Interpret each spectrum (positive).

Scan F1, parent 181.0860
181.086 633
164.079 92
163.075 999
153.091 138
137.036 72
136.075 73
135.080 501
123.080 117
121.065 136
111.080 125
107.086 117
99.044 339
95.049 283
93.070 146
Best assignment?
Composition C10H13O3+; not identified further. Confidence 1.00. RT = 106 s.
Peaks:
  181.086 C10H13O3+ (precursor)
  163.075 C10H11O2+ loss of H2O
  153.091 C9H13O2+ loss of CO
  135.080 C9H11O+ loss of CH2O2
  123.080 C8H11O+ loss of C2H2O2
  121.065 C8H9O+ loss of C2H4O2
  111.080 C7H11O+ loss of C3H2O2
  107.086 C8H11+ loss of C2H2O3
  99.044 C5H7O2+ loss of C5H6O
  95.049 C6H7O+ loss of C4H6O2
  93.070 C7H9+ loss of C3H4O3

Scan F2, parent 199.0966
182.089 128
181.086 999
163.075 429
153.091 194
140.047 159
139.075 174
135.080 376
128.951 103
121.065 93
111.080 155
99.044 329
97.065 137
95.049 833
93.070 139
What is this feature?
Composition C10H15O4+; not identified further. Confidence 1.00. RT = 107 s.
Peaks:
  181.086 C10H13O3+ loss of H2O
  163.075 C10H11O2+ loss of 2 H2O
  153.091 C9H13O2+ loss of CH2O2
  140.047 C7H8O3+•
  139.075 C8H11O2+ loss of C2H4O2
  135.080 C9H11O+ loss of CH2O2 + H2O
  121.065 C8H9O+ loss of C2H6O3
  111.080 C7H11O+ loss of C3H4O3
  99.044 C5H7O2+ loss of C5H8O2
  97.065 C6H9O+ loss of C4H6O3
  95.049 C6H7O+ loss of C4H8O3
  93.070 C7H9+ loss of C3H6O4

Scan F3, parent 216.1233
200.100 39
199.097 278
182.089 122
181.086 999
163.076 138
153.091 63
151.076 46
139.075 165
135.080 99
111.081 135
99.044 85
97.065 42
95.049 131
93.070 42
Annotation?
Likely formula C10H14O4 ([M+NH4]+, ion C10H18NO4+). Confidence 0.97. RT = 107 s.
Peaks:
  199.097 C10H15O4+ loss of NH3
  181.086 C10H13O3+ loss of H2O + NH3
  163.076 C10H11O2+ loss of 2 H2O + NH3
  153.091 C9H13O2+ loss of CH5NO2
  151.076 C9H11O2+ loss of CH7NO2
  139.075 C8H11O2+ loss of C2H7NO2
  135.080 C9H11O+ loss of CH7NO3
  111.081 C7H11O+ loss of C3H7NO3
  99.044 C5H7O2+ loss of C5H11NO2
  97.065 C6H9O+ loss of C4H9NO3
  95.049 C6H7O+ loss of C4H11NO3
  93.070 C7H9+ loss of C3H9NO4
Chance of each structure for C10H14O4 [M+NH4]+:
  1-(2-methyl-5-oxooxolan-2-yl)pentane-1,4-dione, CC(=O)CCC(=O)C1(C)CCC(=O)O1: 15%
  5-methyl-5-[(5-oxooxolan-2-yl)methyl]oxolan-2-one, CC1(CC2CCC(=O)O2)CCC(=O)O1: 3%
  other: 82%

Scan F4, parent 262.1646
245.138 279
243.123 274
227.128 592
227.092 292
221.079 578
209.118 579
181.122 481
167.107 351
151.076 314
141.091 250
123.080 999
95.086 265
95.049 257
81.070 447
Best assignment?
Likely formula C12H20O5 ([M+NH4]+, ion C12H24NO5+). Confidence 0.92. RT = 107 s.
Peaks:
  245.138 C12H21O5+ loss of NH3
  227.128 C12H19O4+ loss of H2O + NH3
  209.118 C12H17O3+ loss of 2 H2O + NH3
  181.122 C11H17O2+ loss of CH7NO3
  167.107 C10H15O2+ loss of C2H9NO3
  151.076 C9H11O2+ loss of C3H13NO3
  141.091 C8H13O2+ loss of C4H11NO3
  123.080 C8H11O+ loss of C4H13NO4
  95.086 C7H11+ loss of C5H13NO5
  95.049 C6H7O+ loss of C6H17NO4
  81.070 C6H9+ loss of C6H15NO5

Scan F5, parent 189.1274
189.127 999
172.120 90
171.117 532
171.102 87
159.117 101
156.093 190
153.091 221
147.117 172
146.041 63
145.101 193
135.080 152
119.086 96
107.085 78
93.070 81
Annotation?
Composition C13H17O+; not identified further. Confidence 0.99. RT = 108 s.
Peaks:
  189.127 C13H17O+ (precursor)
  171.117 C13H15+ loss of H2O
  159.117 C12H15+ loss of CH2O
  156.093 C12H12+•
  147.117 C11H15+ loss of C2H2O
  145.101 C11H13+ loss of C2H4O
  135.080 C9H11O+ loss of C4H6
  119.086 C9H11+ loss of C4H6O
  107.085 C8H11+ loss of C5H6O
  93.070 C7H9+ loss of C6H8O

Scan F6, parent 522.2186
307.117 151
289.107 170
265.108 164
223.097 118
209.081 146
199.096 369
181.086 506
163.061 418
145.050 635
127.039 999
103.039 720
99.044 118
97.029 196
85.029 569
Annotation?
Likely formula C22H32O13 ([M+NH4]+, ion C22H36NO13+). Confidence 0.99. RT = 109 s.
Peaks:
  265.108 C14H17O5+
  223.097 C12H15O4+
  209.081 C11H13O4+
  199.096 C10H15O4+
  181.086 C10H13O3+
  163.061 C6H11O5+
  145.050 C6H9O4+
  127.039 C6H7O3+
  103.039 C4H7O3+
  99.044 C5H7O2+
  97.029 C5H5O2+
  85.029 C4H5O2+

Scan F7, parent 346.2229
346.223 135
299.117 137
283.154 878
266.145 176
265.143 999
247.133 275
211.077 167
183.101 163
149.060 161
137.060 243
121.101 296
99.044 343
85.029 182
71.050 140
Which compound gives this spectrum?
Tentative composition C17H32NO6+. Confidence 0.59. RT = 109 s.
Peaks:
  346.223 C17H32NO6+ (precursor)
  283.154 C15H23O5+ loss of C2H9NO
  265.143 C15H21O4+ loss of C2H11NO2
  247.133 C15H19O3+ loss of C2H13NO3
  183.101 C10H15O3+ loss of C7H17NO3
  149.060 C9H9O2+ loss of C8H23NO4
  137.060 C8H9O2+
  121.101 C9H13+
  99.044 C5H7O2+
  85.029 C4H5O2+
  71.050 C4H7O+

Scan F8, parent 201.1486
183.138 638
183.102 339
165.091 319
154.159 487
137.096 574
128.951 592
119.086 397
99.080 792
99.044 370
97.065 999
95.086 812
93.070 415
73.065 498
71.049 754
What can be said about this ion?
Composition C11H21O3+; not identified further. Confidence 1.00. RT = 109 s.
Peaks:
  183.138 C11H19O2+ loss of H2O
  137.096 C9H13O+ loss of C2H8O2
  119.086 C9H11+ loss of C2H10O3
  99.080 C6H11O+ loss of C5H10O2
  99.044 C5H7O2+ loss of C6H14O
  97.065 C6H9O+ loss of C5H12O2
  95.086 C7H11+ loss of C4H10O3
  93.070 C7H9+ loss of C4H12O3
  73.065 C4H9O+ loss of C7H12O2
  71.049 C4H7O+ loss of C7H14O2

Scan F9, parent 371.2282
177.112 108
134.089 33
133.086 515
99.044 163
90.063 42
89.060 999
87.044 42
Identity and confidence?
[M+H]+ of C16H34O9: Octaethylene glycol, OCCOCCOCCOCCOCCOCCOCCOCCO. Class: Organooxygen compounds. Confidence 0.91. RT = 110 s.
Peaks:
  177.112 C8H17O4+ loss of C8H18O5
  133.086 C6H13O3+
  99.044 C5H7O2+
  89.060 C4H9O2+
  87.044 C4H7O2+
Chance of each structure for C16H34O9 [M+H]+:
  Octaethylene glycol, OCCOCCOCCOCCOCCOCCOCCOCCO: 91%
  other: 9%

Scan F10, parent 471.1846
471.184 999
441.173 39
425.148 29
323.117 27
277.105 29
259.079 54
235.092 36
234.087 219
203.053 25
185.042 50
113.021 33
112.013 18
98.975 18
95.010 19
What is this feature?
Likely formula C20H32O11 ([M+Na]+, ion C20H32NaO11+). Class: Benzene and substituted derivatives. Confidence 0.97. RT = 111 s.
Peaks:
  471.184 C20H32NaO11+ (precursor)
  441.173 C19H30NaO10+ loss of CH2O
  277.105 C13H18NaO5+ loss of C7H14O6
  259.079 C9H16NaO7+
  234.087 C11H15NaO4+•
  203.053 C6H12NaO6+
  185.042 C6H10NaO5+
  113.021 C3H6NaO3+
  95.010 C3H4NaO2+
Chance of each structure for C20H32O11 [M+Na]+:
  COc1cc(CCCO)cc(OC)c1OC(CO)COC1OC(CO)C(O)C(O)C1O (in silico): 19%
  COc1cc(OC(CO)COC2OC(CO)C(O)C(O)C2O)c(OC)cc1CCCO: 13%
  other: 68%

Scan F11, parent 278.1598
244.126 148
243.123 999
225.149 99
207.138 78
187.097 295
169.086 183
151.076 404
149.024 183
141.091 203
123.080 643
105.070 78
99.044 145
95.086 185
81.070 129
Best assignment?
Likely formula C12H20O6 ([M+NH4]+, ion C12H24NO6+). Confidence 0.96. RT = 113 s.
Peaks:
  243.123 C12H19O5+ loss of H2O + NH3
  187.097 C9H15O4+ loss of C3H9NO2
  169.086 C9H13O3+ loss of C3H11NO3
  151.076 C9H11O2+ loss of C3H13NO4
  149.024 C8H5O3+ loss of C4H19NO3
  141.091 C8H13O2+ loss of C4H11NO4
  123.080 C8H11O+ loss of C4H13NO5
  105.070 C8H9+ loss of C4H15NO6
  99.044 C5H7O2+ loss of C7H17NO4
  95.086 C7H11+ loss of C5H13NO6
  81.070 C6H9+ loss of C6H15NO6

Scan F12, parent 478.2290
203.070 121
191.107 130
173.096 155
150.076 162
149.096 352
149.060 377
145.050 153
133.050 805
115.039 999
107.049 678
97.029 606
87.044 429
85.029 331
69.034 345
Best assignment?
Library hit: CC(CCc1ccc(O)cc1)OC1OC(COC2OCC(O)(CO)C2O)C(O)C(O)C1O; C21H32O11; [M+NH4]+. Isomers are not excluded. Compound class: Lipids and lipid-like molecules > Fatty Acyls. RT = 116 s.
Peaks:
  203.070 C12H11O3+
  191.107 C12H15O2+
  173.096 C12H13O+
  150.076 C5H12NO4+
  149.096 C10H13O+
  149.060 C9H9O2+
  145.050 C6H9O4+
  133.050 C5H9O4+
  115.039 C5H7O3+
  107.049 C7H7O+
  97.029 C5H5O2+
  87.044 C4H7O2+
  85.029 C4H5O2+
  69.034 C4H5O+

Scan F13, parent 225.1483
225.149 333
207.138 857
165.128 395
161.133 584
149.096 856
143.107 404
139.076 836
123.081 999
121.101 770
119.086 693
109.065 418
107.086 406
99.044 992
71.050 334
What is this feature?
Composition C13H21O3+; not identified further. Confidence 1.00. RT = 116 s.
Peaks:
  225.149 C13H21O3+ (precursor)
  207.138 C13H19O2+ loss of H2O
  165.128 C11H17O+ loss of C2H4O2
  161.133 C12H17+ loss of CH2O2 + H2O
  149.096 C10H13O+ loss of C3H8O2
  143.107 C8H15O2+ loss of C5H6O
  139.076 C8H11O2+ loss of C5H10O
  123.081 C8H11O+ loss of C5H10O2
  121.101 C9H13+ loss of C4H8O3
  119.086 C9H11+ loss of C4H10O3
  109.065 C7H9O+ loss of C6H12O2
  107.086 C8H11+ loss of C5H10O3
  99.044 C5H7O2+ loss of C8H14O
  71.050 C4H7O+ loss of C9H14O2

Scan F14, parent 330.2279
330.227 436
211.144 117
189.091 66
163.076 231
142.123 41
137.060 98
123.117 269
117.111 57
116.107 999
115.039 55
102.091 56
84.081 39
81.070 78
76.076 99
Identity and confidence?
Likely formula C17H31NO5 ([M+H]+, ion C17H32NO5+). Class: Fatty Acyls. Confidence 0.90. RT = 116 s.
Peaks:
  330.227 C17H32NO5+ (precursor)
  163.076 C10H11O2+ loss of C7H21NO3
  142.123 C8H16NO+ loss of C9H16O4
  137.060 C8H9O2+ loss of C9H23NO3
  123.117 C9H15+
  116.107 C6H14NO+
  115.039 C5H7O3+
  102.091 C5H12NO+
  81.070 C6H9+
  76.076 C3H10NO+
Chance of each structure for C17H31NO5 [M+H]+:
  COCCN1C(C)(C)CC(OC(=O)CCCC(=O)O)CC1(C)C (in silico): 9%
  COCCN1C(C)(C)CC(OC(=O)CCC(=O)OC)CC1(C)C (in silico): 6%
  other: 85%

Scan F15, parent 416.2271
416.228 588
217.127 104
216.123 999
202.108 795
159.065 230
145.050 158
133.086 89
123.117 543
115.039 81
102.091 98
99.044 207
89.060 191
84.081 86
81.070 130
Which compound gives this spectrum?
Likely formula C20H33NO8 ([M+H]+, ion C20H34NO8+). Confidence 0.96. RT = 116 s.
Peaks:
  416.228 C20H34NO8+ (precursor)
  216.123 C10H18NO4+
  202.108 C9H16NO4+
  159.065 C7H11O4+
  145.050 C6H9O4+
  133.086 C6H13O3+
  123.117 C9H15+
  115.039 C5H7O3+
  102.091 C5H12NO+
  99.044 C5H7O2+
  89.060 C4H9O2+
  84.081 C5H10N+
  81.070 C6H9+

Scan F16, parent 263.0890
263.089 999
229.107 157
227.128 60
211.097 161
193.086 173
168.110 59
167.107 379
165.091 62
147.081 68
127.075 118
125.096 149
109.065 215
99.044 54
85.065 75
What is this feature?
Likely formula C12H16O5 ([M+Na]+, ion C12H16NaO5+). Class: Benzene and substituted derivatives. Another ion of the same compound would help confirm this. Confidence 0.93. RT = 117 s.
Peaks:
  263.089 C12H16NaO5+ (precursor)
  211.097 C11H15O4+ loss of CHNaO
  193.086 C11H13O3+ loss of CH3NaO2
  167.107 C10H15O2+ loss of C2HNaO3
  165.091 C10H13O2+ loss of C2H3NaO3
  147.081 C10H11O+ loss of C2H5NaO4
  127.075 C7H11O2+ loss of C5H5NaO3
  125.096 C8H13O+ loss of C4H3NaO4
  109.065 C7H9O+ loss of C5H7NaO4
  99.044 C5H7O2+ loss of C7H9NaO3
  85.065 C5H9O+ loss of C7H7NaO4

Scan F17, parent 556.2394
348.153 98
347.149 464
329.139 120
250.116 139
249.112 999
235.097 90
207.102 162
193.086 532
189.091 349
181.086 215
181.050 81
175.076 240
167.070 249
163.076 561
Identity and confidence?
Likely formula C26H34O12 ([M+NH4]+, ion C26H38NO12+). Confidence 0.99. RT = 117 s.
Peaks:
  347.149 C19H23O6+
  329.139 C19H21O5+
  249.112 C14H17O4+
  235.097 C13H15O4+
  207.102 C12H15O3+
  193.086 C11H13O3+
  189.091 C12H13O2+
  181.086 C10H13O3+
  181.050 C9H9O4+
  175.076 C11H11O2+
  167.070 C9H11O3+
  163.076 C10H11O2+

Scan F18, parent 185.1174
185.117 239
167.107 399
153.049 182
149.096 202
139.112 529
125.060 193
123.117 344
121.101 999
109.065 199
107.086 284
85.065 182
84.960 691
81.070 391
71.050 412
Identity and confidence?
Likely formula C10H16O3 ([M+H]+, ion C10H17O3+). Confidence 0.95. RT = 118 s.
Peaks:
  185.117 C10H17O3+ (precursor)
  167.107 C10H15O2+ loss of H2O
  149.096 C10H13O+ loss of 2 H2O
  139.112 C9H15O+ loss of CH2O2
  125.060 C7H9O2+ loss of C3H8O
  123.117 C9H15+ loss of CH2O3
  121.101 C9H13+ loss of CH2O2 + H2O
  109.065 C7H9O+ loss of C3H8O2
  107.086 C8H11+ loss of C2H6O3
  85.065 C5H9O+ loss of C5H8O2
  81.070 C6H9+ loss of C4H8O3
  71.050 C4H7O+ loss of C6H10O2

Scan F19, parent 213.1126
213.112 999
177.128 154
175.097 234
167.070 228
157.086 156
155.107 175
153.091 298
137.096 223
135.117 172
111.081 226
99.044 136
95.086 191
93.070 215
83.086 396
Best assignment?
Composition C11H17O4+; not identified further. Confidence 0.99. RT = 119 s.
Peaks:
  213.112 C11H17O4+ (precursor)
  175.097 C8H15O4+ loss of C3H2
  167.070 C9H11O3+ loss of C2H6O
  157.086 C8H13O3+ loss of C3H4O
  155.107 C9H15O2+ loss of C2H2O2
  153.091 C9H13O2+ loss of C2H4O2
  137.096 C9H13O+ loss of C2H4O3
  135.117 C10H15+ loss of CH2O4
  111.081 C7H11O+ loss of C4H6O3
  99.044 C5H7O2+ loss of C6H10O2
  95.086 C7H11+ loss of C4H6O4
  93.070 C7H9+ loss of C4H8O4
  83.086 C6H11+ loss of C5H6O4

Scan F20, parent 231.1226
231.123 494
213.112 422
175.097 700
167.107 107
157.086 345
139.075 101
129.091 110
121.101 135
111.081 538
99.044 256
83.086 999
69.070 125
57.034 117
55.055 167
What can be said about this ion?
Likely formula C11H18O5 ([M+H]+, ion C11H19O5+). Confidence 0.89. RT = 120 s.
Peaks:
  231.123 C11H19O5+ (precursor)
  213.112 C11H17O4+ loss of H2O
  175.097 C8H15O4+ loss of C3H4O
  167.107 C10H15O2+ loss of CH2O2 + H2O
  157.086 C8H13O3+ loss of C3H6O2
  139.075 C8H11O2+ loss of C3H8O3
  129.091 C7H13O2+ loss of C4H6O3
  121.101 C9H13+ loss of C2H6O5
  111.081 C7H11O+ loss of C4H8O4
  99.044 C5H7O2+ loss of C6H12O3
  83.086 C6H11+ loss of C5H8O5
  69.070 C5H9+ loss of C6H10O5
  57.034 C3H5O+ loss of C8H14O4
  55.055 C4H7+ loss of C7H12O5
Chance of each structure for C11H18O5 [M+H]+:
  8-(oxiran-2-ylmethoxy)-8-oxooctanoic acid, O=C(O)CCCCCCC(=O)OCC1CO1: 28%
  other: 72%

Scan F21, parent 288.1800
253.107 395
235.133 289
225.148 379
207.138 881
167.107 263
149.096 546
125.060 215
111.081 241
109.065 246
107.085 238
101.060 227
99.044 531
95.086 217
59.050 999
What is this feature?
Composition C14H26NO5+; not identified further. Confidence 1.00. RT = 120 s.
Peaks:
  235.133 C14H19O3+ loss of 2 H2O + NH3
  225.148 C13H21O3+ loss of CH5NO2
  207.138 C13H19O2+ loss of CH7NO3
  167.107 C10H15O2+ loss of C4H11NO3
  149.096 C10H13O+ loss of C4H13NO4
  125.060 C7H9O2+ loss of C7H17NO3
  111.081 C7H11O+ loss of C7H15NO4
  109.065 C7H9O+ loss of C7H17NO4
  107.085 C8H11+ loss of C6H15NO5
  101.060 C5H9O2+ loss of C9H17NO3
  99.044 C5H7O2+ loss of C9H19NO3
  95.086 C7H11+ loss of C7H15NO5
  59.050 C3H7O+

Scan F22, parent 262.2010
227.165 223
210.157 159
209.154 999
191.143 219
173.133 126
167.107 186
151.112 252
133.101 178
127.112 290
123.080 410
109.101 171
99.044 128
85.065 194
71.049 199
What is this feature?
Likely formula C13H24O4 ([M+NH4]+, ion C13H28NO4+). Confidence 0.90. RT = 121 s.
Peaks:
  227.165 C13H23O3+ loss of H2O + NH3
  209.154 C13H21O2+ loss of 2 H2O + NH3
  191.143 C13H19O+ loss of H9NO3
  173.133 C13H17+ loss of H11NO4
  167.107 C10H15O2+ loss of C3H13NO2
  151.112 C10H15O+ loss of C3H13NO3
  133.101 C10H13+ loss of C3H15NO4
  127.112 C8H15O+ loss of C5H13NO3
  123.080 C8H11O+ loss of C5H17NO3
  109.101 C8H13+ loss of C5H15NO4
  99.044 C5H7O2+ loss of C8H21NO2
  85.065 C5H9O+ loss of C8H19NO3
  71.049 C4H7O+ loss of C9H21NO3

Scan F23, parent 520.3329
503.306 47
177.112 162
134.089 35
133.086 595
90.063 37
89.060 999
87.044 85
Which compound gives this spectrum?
Level 2: undecaethylene glycol | C22H46O12 | [M+NH4]+ | OCCOCCOCCOCCOCCOCCOCCOCCOCCOCCOCCO. Class: Organic oxygen compounds > Organooxygen compounds. RT = 121 s.
Peaks:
  503.306 C22H47O12+ loss of NH3
  177.112 C8H17O4+
  133.086 C6H13O3+
  89.060 C4H9O2+
  87.044 C4H7O2+

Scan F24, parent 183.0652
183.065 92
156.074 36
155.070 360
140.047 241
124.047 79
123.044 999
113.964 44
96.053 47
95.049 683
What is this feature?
Likely formula C9H10O4 ([M+H]+, ion C9H11O4+). Confidence 0.97. RT = 122 s.
Peaks:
  183.065 C9H11O4+ (precursor)
  155.070 C8H11O3+ loss of CO
  140.047 C7H8O3+•
  123.044 C7H7O2+ loss of C2H4O2
  95.049 C6H7O+ loss of C3H4O3
Chance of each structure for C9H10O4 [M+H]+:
  Syringaldehyde, COc1cc(C=O)cc(OC)c1O: 29%
  5-hydroxy-2,4-dimethoxybenzaldehyde, COc1cc(OC)c(C=O)cc1O: 3%
  4-hydroxy-2,5-dimethoxybenzaldehyde, COc1cc(C=O)c(OC)cc1O: 3%
  other: 65%

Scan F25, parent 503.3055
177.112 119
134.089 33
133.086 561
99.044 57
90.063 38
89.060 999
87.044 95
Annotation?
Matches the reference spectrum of undecaethylene glycol. Formula C22H46O12, ion [M+H]+, structure OCCOCCOCCOCCOCCOCCOCCOCCOCCOCCOCCO. Belongs to Organic oxygen compounds / Organooxygen compounds. RT = 122 s.
Peaks:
  177.112 C8H17O4+
  133.086 C6H13O3+
  89.060 C4H9O2+
  87.044 C4H7O2+

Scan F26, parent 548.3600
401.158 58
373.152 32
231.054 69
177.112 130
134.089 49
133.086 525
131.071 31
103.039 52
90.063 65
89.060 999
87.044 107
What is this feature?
Likely formula C24H50O12 ([M+NH4]+, ion C24H54NO12+). Class: Organooxygen compounds. Confidence 0.92. RT = 124 s.
Peaks:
  177.112 C8H17O4+
  133.086 C6H13O3+
  103.039 C4H7O3+
  89.060 C4H9O2+
  87.044 C4H7O2+
Chance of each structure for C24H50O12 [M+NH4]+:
  CCOCCOCCOCCOCCOCCOCCOCCOCCOCCOCCOCCO (in silico): 13%
  other: 87%

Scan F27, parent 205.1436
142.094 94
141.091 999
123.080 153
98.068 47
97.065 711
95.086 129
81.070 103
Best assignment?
Likely formula C10H20O4 ([M+H]+, ion C10H21O4+). Confidence 0.99. RT = 124 s.
Peaks:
  141.091 C8H13O2+ loss of C2H8O2
  123.080 C8H11O+ loss of C2H10O3
  97.065 C6H9O+ loss of C4H12O3
  95.086 C7H11+ loss of C3H10O4
  81.070 C6H9+ loss of C4H12O4

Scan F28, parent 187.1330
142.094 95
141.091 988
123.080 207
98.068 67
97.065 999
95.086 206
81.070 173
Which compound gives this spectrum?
Likely formula C10H18O3 ([M+H]+, ion C10H19O3+). Confidence 0.96. RT = 124 s.
Peaks:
  141.091 C8H13O2+ loss of C2H6O
  123.080 C8H11O+ loss of C2H8O2
  97.065 C6H9O+ loss of C4H10O2
  95.086 C7H11+ loss of C3H8O3
  81.070 C6H9+ loss of C4H10O3
Chance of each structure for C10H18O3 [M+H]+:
  ethyl 3-(oxan-3-yl)propanoate, CCOC(=O)CCC1CCCOC1: 9%
  ethyl 2-(2-methyloxan-4-yl)acetate, CCOC(=O)CC1CCOC(C)C1: 4%
  other: 87%

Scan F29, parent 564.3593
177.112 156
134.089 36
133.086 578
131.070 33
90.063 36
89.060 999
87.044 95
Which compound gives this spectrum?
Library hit: dodecaethylene glycol; C24H50O13; [M+NH4]+; OCCOCCOCCOCCOCCOCCOCCOCCOCCOCCOCCOCCO. Regioisomers cannot be ruled out by MS2. (Organooxygen compounds). RT = 126 s.
Peaks:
  177.112 C8H17O4+
  133.086 C6H13O3+
  131.070 C6H11O3+
  89.060 C4H9O2+
  87.044 C4H7O2+

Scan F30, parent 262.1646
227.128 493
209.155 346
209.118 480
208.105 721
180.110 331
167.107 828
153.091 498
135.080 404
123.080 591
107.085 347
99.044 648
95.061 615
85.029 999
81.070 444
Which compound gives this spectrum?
Likely formula C12H20O5 ([M+NH4]+, ion C12H24NO5+). Confidence 0.95. RT = 127 s.
Peaks:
  227.128 C12H19O4+ loss of H2O + NH3
  209.118 C12H17O3+ loss of 2 H2O + NH3
  167.107 C10H15O2+ loss of C2H9NO3
  153.091 C9H13O2+ loss of C3H11NO3
  135.080 C9H11O+ loss of C3H13NO4
  123.080 C8H11O+ loss of C4H13NO4
  107.085 C8H11+ loss of C4H13NO5
  99.044 C5H7O2+ loss of C7H17NO3
  85.029 C4H5O2+ loss of C8H19NO3
  81.070 C6H9+ loss of C6H15NO5

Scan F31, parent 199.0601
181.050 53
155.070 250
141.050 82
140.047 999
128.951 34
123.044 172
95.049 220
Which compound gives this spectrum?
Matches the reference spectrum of Syringic acid. Formula C9H10O5, ion [M+H]+, structure COc1cc(C(=O)O)cc(OC)c1O. Isomers are not excluded. Belongs to Benzene and substituted derivatives. RT = 128 s.
Peaks:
  181.050 C9H9O4+ loss of H2O
  155.070 C8H11O3+ loss of CO2
  140.047 C7H8O3+•
  123.044 C7H7O2+ loss of C2H4O3
  95.049 C6H7O+ loss of C3H4O4

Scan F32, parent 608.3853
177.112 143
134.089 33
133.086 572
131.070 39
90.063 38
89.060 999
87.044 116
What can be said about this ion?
Level 3: C26H54O14 | [M+NH4]+ | HO-PEG13-OH or isomer | OCCOCCOCCOCCOCCOCCOCCOCCOCCOCCOCCOCCOCCO. RT = 128 s.
Peaks:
  177.112 C8H17O4+
  133.086 C6H13O3+
  89.060 C4H9O2+
  87.044 C4H7O2+

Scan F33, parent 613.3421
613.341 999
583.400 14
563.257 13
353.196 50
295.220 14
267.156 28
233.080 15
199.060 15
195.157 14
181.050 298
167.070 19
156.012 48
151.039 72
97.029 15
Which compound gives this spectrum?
[M+Na]+ of C26H54O14: HO-PEG13-OH, OCCOCCOCCOCCOCCOCCOCCOCCOCCOCCOCCOCCOCCO. Class: Organooxygen compounds. Another ion of the same compound would help confirm this. Confidence 0.91. RT = 129 s.
Peaks:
  613.341 C26H54NaO14+ (precursor)
  199.060 C9H11O5+
  181.050 C9H9O4+
  167.070 C9H11O3+
  151.039 C8H7O3+
  97.029 C5H5O2+

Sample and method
Organism: Homo sapiens
Instrument: Q Exactive
Extract: ethanol-water (9:1)
Material: arm skin swab
Time: day 6
Method: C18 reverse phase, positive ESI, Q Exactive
